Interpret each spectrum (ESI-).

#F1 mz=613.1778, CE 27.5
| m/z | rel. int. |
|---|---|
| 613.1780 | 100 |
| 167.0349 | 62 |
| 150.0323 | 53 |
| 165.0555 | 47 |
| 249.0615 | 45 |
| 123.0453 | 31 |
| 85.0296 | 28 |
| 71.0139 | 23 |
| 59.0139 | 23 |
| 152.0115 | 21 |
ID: Ion C27H33O16-, likely [M-H]- of C27H34O16; structure open.

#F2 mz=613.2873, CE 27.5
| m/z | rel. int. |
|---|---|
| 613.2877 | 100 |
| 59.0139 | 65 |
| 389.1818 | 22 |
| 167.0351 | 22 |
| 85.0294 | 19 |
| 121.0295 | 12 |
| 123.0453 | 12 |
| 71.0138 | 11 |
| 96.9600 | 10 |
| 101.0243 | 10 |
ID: Best ion formula, uncertain: C30H45O13-.

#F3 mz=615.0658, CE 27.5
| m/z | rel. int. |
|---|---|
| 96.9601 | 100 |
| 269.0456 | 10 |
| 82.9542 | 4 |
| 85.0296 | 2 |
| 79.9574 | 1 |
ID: Unknown.

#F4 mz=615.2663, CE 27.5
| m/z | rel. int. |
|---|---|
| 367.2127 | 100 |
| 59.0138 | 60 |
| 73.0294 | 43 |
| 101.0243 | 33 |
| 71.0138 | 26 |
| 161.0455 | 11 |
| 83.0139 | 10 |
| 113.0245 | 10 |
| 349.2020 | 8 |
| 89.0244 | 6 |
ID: Ion C29H43O14-, likely [M-H]- of C29H44O14; structure open.

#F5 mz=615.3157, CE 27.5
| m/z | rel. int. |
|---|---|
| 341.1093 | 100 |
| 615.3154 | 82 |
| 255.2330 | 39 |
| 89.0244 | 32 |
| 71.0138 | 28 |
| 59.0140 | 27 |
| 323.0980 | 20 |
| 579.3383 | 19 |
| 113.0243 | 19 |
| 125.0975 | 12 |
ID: Formula only (level 4): C27H53O13P, [M-H]-.

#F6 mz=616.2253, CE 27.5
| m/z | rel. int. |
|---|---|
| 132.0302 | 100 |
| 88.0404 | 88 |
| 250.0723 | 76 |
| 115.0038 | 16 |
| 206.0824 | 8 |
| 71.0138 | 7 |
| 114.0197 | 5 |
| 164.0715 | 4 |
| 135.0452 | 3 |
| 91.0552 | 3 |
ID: Best ion formula, uncertain: C27H38NO15-.

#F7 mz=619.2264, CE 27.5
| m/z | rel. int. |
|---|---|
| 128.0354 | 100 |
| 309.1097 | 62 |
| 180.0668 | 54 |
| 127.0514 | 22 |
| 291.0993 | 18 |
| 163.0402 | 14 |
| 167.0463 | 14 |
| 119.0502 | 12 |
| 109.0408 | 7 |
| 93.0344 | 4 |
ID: Composition C28H35N4O12-; not identified further.

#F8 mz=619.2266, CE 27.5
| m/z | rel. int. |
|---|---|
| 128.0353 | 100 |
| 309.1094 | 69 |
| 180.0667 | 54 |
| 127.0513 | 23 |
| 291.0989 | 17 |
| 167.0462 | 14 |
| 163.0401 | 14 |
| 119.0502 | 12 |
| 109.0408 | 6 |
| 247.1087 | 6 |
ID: Composition C28H35N4O12-; not identified further.

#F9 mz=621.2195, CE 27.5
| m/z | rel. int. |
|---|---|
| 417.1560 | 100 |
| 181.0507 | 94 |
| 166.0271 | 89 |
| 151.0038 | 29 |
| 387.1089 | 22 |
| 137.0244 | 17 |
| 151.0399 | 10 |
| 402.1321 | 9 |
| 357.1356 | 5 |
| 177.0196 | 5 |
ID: Ion C30H37O14-, likely [M-H]- of C30H38O14; structure open.
Candidates for C30H38O14 [M-H]-, with the chance of each: COc1cc(C2OCC3C(c4cc(OC)c(OC5OC(COC(C)=O)C(O)C(O)C5O)c(OC)c4)OCC23)cc(OC)c1O: 26%; not listed: 74%

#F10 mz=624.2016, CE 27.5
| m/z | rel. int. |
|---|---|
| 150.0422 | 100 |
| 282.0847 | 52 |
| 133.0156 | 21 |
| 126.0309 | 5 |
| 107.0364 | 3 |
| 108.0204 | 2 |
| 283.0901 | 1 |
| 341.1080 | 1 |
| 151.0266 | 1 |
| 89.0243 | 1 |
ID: Unknown.

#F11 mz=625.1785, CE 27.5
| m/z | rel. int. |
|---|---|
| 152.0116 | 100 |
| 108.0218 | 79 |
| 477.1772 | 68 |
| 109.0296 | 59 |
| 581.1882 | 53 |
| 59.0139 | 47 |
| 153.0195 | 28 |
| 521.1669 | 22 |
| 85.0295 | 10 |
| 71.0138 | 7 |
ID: Ion C28H33O16-, likely [M-H]- of C28H34O16; structure open.

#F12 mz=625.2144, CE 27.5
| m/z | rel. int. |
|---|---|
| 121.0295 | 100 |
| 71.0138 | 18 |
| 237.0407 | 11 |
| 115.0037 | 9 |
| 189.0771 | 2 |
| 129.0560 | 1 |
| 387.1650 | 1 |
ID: Best ion formula, uncertain: C29H37O15-.

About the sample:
Source given for the study: Glycine max
Mass spectrometer: Q Exactive
Study: Reference metabolome of Glycine max, several tissues, redundant spectra removed
